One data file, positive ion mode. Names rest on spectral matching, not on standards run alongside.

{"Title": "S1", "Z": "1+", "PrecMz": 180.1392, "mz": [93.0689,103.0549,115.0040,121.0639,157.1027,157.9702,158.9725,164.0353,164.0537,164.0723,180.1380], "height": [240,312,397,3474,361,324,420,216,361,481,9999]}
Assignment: Composition C11H18NO+; not identified further. Retention 0.7 min.
Peak assignments: 93.0689: C7H9+ (loss of C4H9NO); 121.0639: C8H9O+ (loss of C3H9N); 180.1380: C11H18NO+ (precursor)

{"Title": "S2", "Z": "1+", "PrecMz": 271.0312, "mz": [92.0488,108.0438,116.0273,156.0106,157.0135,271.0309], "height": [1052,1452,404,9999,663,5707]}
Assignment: sulfamethizole, C9H10N4O2S2, [M+H]+, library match (level 2). SMILES Cc1nnc(NS(=O)(=O)c2ccc(N)cc2)s1. Retention 2.6 min.
Peak assignments: 92.0488: C6H6N+; 108.0438: C6H6NO+; 116.0273: C3H6N3S+; 156.0106: C6H6NO2S+; 271.0309: C9H11N4O2S2+ (precursor)

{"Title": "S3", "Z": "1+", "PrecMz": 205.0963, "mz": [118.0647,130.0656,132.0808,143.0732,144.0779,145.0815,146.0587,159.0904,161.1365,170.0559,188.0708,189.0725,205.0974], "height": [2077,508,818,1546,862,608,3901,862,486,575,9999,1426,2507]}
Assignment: Tryptophan, C11H12N2O2, [M+H]+, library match (level 2). SMILES NC(Cc1c[nH]c2ccccc12)C(=O)O The isomer O=C(O)CNCc1c[nH]c2ccccc12 fits about as well. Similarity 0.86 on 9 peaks. Retention 1.8 min.
Peak assignments: 118.0647: C8H8N+ (loss of C3H5NO2); 130.0656: C9H8N+ (loss of C2H5NO2); 132.0808: C9H10N+ (loss of C2H3NO2); 143.0732: C10H9N+•; 146.0587: C9H8NO+ (loss of C2H5NO); 159.0904: C10H11N2+ (loss of CH2O2); 188.0708: C11H10NO2+ (loss of NH3); 205.0974: C11H13N2O2+ (precursor)

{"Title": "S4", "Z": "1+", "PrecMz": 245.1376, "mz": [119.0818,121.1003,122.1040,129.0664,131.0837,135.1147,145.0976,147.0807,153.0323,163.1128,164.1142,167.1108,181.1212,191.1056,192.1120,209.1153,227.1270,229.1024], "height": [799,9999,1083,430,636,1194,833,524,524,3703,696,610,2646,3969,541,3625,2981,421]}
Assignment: Composition C12H21O5+; not identified further. This ion alone may not settle the call. Retention 2.7 min.
Peak assignments: 121.1003: C9H13+; 147.0807: C10H11O+ (loss of C2H10O4); 181.1212: C11H17O2+ (loss of CH2O2 + H2O); 191.1056: C12H15O2+ (loss of 3 H2O); 209.1153: C12H17O3+ (loss of 2 H2O); 227.1270: C12H19O4+ (loss of H2O)

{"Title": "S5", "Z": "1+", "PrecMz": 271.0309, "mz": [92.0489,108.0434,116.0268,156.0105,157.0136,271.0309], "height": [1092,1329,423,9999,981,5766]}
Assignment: [M+H]+ of sulfamethizole (C9H10N4O2S2); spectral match. Cc1nnc(NS(=O)(=O)c2ccc(N)cc2)s1. Retention 2.6 min.
Peak assignments: 92.0489: C6H6N+; 108.0434: C6H6NO+; 116.0268: C3H6N3S+; 156.0105: C6H6NO2S+; 271.0309: C9H11N4O2S2+ (precursor)

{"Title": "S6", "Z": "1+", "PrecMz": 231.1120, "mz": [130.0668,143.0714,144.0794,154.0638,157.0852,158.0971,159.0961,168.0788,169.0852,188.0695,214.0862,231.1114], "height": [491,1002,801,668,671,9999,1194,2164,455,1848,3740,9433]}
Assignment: Tetrahydroharman-3-carboxylic acid, C13H14N2O2, [M+H]+, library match (level 2). SMILES CC1NC(C(=O)O)Cc2c1[nH]c1ccccc21. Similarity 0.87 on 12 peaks. Retention 2.3 min.
Peak assignments: 143.0714: C10H9N+•; 144.0794: C10H10N+ (loss of C3H5NO2); 154.0638: C11H8N+ (loss of C2H7NO2); 188.0695: C11H10NO2+ (loss of C2H5N); 214.0862: C13H12NO2+ (loss of NH3); 231.1114: C13H15N2O2+ (precursor)

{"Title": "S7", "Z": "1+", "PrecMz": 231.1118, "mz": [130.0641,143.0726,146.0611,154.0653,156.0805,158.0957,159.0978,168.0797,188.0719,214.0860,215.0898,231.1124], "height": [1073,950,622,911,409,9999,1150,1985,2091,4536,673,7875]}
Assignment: Tetrahydroharman-3-carboxylic acid, C13H14N2O2, [M+H]+, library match (level 2). SMILES CC1NC(C(=O)O)Cc2c1[nH]c1ccccc21 Isomers are not excluded. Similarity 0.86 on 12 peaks. Retention 2.3 min.
Peak assignments: 130.0641: C9H8N+ indolylmethyl (quinolinium); 154.0653: C11H8N+ (loss of C2H7NO2); 158.0957: C11H12N+ (loss of C2H3NO2); 168.0797: C12H10N+ (loss of CH5NO2); 214.0860: C13H12NO2+ (loss of NH3); 231.1124: C13H15N2O2+ (precursor)

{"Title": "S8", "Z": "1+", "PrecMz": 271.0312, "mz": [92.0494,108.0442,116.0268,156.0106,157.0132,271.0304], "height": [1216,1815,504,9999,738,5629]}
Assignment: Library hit: sulfamethizole; C9H10N4O2S2; [M+H]+; Cc1nnc(NS(=O)(=O)c2ccc(N)cc2)s1. Retention 2.6 min.
Peak assignments: 92.0494: C6H6N+; 108.0442: C6H6NO+; 116.0268: C3H6N3S+; 156.0106: C6H6NO2S+; 271.0304: C9H11N4O2S2+ (precursor)

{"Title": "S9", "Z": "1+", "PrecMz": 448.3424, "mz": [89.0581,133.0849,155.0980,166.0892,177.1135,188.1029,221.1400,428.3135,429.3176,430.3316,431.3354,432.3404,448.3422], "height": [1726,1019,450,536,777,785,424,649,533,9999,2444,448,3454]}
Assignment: Composition C27H46NO4+; not identified further. Retention 3.7 min.
Peak assignments: 430.3316: C27H44NO3+ (loss of H2O); 448.3422: C27H46NO4+ (precursor)

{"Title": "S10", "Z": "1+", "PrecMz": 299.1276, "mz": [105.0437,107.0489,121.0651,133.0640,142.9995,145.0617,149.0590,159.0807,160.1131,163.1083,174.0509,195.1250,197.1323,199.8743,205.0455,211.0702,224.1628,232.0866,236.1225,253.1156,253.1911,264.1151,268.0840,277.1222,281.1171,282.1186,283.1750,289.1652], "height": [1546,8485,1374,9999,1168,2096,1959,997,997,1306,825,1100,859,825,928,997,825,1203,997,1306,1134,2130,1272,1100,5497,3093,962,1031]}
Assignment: Composition C18H19O4+; not identified further. Retention 4.0 min.
Chance of each structure for C18H18O4 [M+H]+: Enterolactone, O=C1OCC(Cc2cccc(O)c2)C1Cc1cccc(O)c1: 0.26; 3,4-bis[(4-hydroxyphenyl)methyl]oxolan-2-one, O=C1OCC(Cc2ccc(O)cc2)C1Cc1ccc(O)cc1: 0.05; something else: 0.69
Peak assignments: 107.0489: C7H7O+; 121.0651: C8H9O+; 133.0640: C9H9O+; 149.0590: C9H9O2+; 159.0807: C11H11O+; 197.1323: C15H17+; 232.0866: C17H12O+•; 281.1171: C18H17O3+ (loss of H2O)

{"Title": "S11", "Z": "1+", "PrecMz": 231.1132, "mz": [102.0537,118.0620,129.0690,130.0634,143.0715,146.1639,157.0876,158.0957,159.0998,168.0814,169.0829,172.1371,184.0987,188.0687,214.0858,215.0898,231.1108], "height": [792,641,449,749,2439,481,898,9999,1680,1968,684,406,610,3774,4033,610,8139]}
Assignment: Level 3: C13H14N2O2 | [M+H]+ | Tetrahydroharman-3-carboxylic acid or isomer | CC1NC(C(=O)O)Cc2c1[nH]c1ccccc21. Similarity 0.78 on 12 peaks. Retention 2.5 min.
Peak assignments: 102.0537: C4H8NO2+; 143.0715: C10H9N+•; 158.0957: C11H12N+ (loss of C2H3NO2); 188.0687: C11H10NO2+ (loss of C2H5N); 214.0858: C13H12NO2+ (loss of NH3); 231.1108: C13H15N2O2+ (precursor)

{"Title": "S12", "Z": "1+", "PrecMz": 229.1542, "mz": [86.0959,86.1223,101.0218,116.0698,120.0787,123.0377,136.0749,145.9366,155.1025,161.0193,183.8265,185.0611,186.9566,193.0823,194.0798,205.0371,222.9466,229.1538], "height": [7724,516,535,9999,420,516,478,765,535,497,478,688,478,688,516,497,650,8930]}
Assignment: C11H21N2O3+; most likely C11H20N2O3 as [M+H]+. No structure assigned. Retention 2.0 min.
Chance of each structure for C11H20N2O3 [M+H]+: H-Ile-Pro-OH, CCC(C)C(N)C(=O)N1CCCC1C(=O)O: 0.19; Leucylproline, CC(C)CC(N)C(=O)N1CCCC1C(=O)O: 0.09; something else: 0.72
Peak assignments: 86.0959: C5H12N+; 116.0698: C5H10NO2+; 136.0749: C8H10NO+ (loss of C3H11NO2); 229.1538: C11H21N2O3+ (precursor)

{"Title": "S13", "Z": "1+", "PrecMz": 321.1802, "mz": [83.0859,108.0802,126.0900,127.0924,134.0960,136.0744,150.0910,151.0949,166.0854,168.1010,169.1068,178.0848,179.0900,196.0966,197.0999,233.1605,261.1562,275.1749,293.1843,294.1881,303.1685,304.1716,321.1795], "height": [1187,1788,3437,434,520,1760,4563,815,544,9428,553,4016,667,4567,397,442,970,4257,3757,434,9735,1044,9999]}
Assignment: C17H25N2O4+; most likely C17H24N2O4 as [M+H]+. No structure assigned. Retention 3.5 min.
Peak assignments: 83.0859: C6H11+; 108.0802: C7H10N+; 126.0900: C7H12NO+; 134.0960: C9H12N+; 136.0744: C8H10NO+; 150.0910: C9H12NO+; 166.0854: C9H12NO2+; 168.1010: C9H14NO2+; 178.0848: C10H12NO2+; 196.0966: C10H14NO3+; 275.1749: C16H23N2O2+ (loss of CH2O2); 293.1843: C16H25N2O3+ (loss of CO); 303.1685: C17H23N2O3+ (loss of H2O); 321.1795: C17H25N2O4+ (precursor)

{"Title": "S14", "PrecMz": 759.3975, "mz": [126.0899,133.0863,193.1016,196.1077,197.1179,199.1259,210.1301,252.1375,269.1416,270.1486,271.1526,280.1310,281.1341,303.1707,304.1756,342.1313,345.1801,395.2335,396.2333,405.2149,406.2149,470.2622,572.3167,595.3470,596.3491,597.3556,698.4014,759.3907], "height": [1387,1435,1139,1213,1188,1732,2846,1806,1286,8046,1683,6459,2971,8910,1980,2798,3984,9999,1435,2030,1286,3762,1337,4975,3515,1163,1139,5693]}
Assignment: Unassigned. Retention 4.3 min.

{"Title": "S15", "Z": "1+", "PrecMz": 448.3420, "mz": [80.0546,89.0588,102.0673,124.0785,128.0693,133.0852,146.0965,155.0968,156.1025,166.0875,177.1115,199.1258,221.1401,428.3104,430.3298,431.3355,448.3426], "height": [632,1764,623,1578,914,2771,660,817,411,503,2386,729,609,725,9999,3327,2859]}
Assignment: Composition C27H46NO4+; not identified further. Retention 3.8 min.
Peak assignments: 128.0693: C6H10NO2+; 146.0965: C10H12N+; 430.3298: C27H44NO3+ (loss of H2O); 448.3426: C27H46NO4+ (precursor)

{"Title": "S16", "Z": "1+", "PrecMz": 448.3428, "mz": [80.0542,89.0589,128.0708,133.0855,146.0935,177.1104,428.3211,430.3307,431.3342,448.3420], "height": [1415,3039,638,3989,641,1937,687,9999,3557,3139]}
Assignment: Composition C27H46NO4+; not identified further. Retention 3.7 min.
Peak assignments: 128.0708: C6H10NO2+; 430.3307: C27H44NO3+ (loss of H2O); 448.3420: C27H46NO4+ (precursor)

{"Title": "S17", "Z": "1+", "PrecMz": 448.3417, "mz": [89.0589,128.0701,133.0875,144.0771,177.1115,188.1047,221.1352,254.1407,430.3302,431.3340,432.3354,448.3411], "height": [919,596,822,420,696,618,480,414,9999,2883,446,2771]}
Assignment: Composition C27H46NO4+; not identified further. Likely class: Steroids and steroid derivatives. Retention 3.7 min.
Peak assignments: 128.0701: C6H10NO2+; 430.3302: C27H44NO3+ (loss of H2O); 448.3411: C27H46NO4+ (precursor)

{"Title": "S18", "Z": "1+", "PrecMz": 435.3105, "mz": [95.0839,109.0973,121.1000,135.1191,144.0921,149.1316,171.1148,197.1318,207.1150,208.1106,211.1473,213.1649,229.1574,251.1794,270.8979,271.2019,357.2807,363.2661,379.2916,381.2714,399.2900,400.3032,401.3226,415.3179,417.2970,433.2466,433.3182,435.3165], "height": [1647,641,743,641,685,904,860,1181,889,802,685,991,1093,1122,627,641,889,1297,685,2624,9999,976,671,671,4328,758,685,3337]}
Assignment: Composition C26H43O5+; not identified further. Retention 4.1 min.
Peak assignments: 121.1000: C9H13+; 149.1316: C11H17+; 197.1318: C15H17+; 207.1150: C16H15+; 211.1473: C16H19+; 229.1574: C16H21O+; 363.2661: C26H35O+ (loss of H8O4); 399.2900: C26H39O3+ (loss of 2 H2O); 417.2970: C26H41O4+ (loss of H2O)

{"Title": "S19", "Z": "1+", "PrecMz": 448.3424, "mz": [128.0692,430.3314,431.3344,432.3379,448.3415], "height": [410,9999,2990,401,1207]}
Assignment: Composition C27H46NO4+; not identified further. Likely class: Steroids and steroid derivatives. Retention 3.8 min.
Peak assignments: 128.0692: C6H10NO2+; 430.3314: C27H44NO3+ (loss of H2O); 448.3415: C27H46NO4+ (precursor)

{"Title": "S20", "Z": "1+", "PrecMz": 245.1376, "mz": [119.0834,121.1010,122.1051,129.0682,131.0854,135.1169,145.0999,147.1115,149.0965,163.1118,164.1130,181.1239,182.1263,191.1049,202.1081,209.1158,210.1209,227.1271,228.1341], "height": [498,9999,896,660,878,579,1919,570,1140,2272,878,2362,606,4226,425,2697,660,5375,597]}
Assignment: C12H21O5+; most likely C12H20O5 as [M+H]+. No structure assigned. Retention 2.7 min.
Peak assignments: 121.1010: C9H13+; 131.0854: C10H11+; 135.1169: C10H15+; 145.0999: C11H13+; 163.1118: C11H15O+ (loss of CH6O4); 191.1049: C12H15O2+ (loss of 3 H2O); 209.1158: C12H17O3+ (loss of 2 H2O); 227.1271: C12H19O4+ (loss of H2O)

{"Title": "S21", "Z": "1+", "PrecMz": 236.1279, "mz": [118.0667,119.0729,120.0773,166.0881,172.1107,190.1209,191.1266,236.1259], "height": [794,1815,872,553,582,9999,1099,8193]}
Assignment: C13H18NO3+; most likely C13H17NO3 as [M+H]+. No structure assigned. Likely class: Carboxylic acids and derivatives. Retention 1.9 min.
Chance of each structure for C13H17NO3 [M+H]+: CC(=O)C(C)NC(Cc1ccccc1)C(=O)O (in silico): 0.19; something else: 0.81
Peak assignments: 119.0729: C8H9N+•; 172.1107: C12H14N+ (loss of CH2O2 + H2O); 190.1209: C12H16NO+ (loss of CH2O2); 236.1259: C13H18NO3+ (precursor)

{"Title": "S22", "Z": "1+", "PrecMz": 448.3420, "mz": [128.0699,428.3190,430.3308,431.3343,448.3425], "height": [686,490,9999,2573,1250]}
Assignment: Composition C27H46NO4+; not identified further. Retention 3.8 min.
Peak assignments: 128.0699: C6H10NO2+; 430.3308: C27H44NO3+ (loss of H2O); 448.3425: C27H46NO4+ (precursor)

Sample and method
Sample origin: Homo sapiens
Mass spectrometer: maXis
Study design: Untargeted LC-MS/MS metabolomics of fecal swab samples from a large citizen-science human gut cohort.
Clinical group: healthy
Extract: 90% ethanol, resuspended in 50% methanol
Material: feces
Title: AmericanGut3K dataset
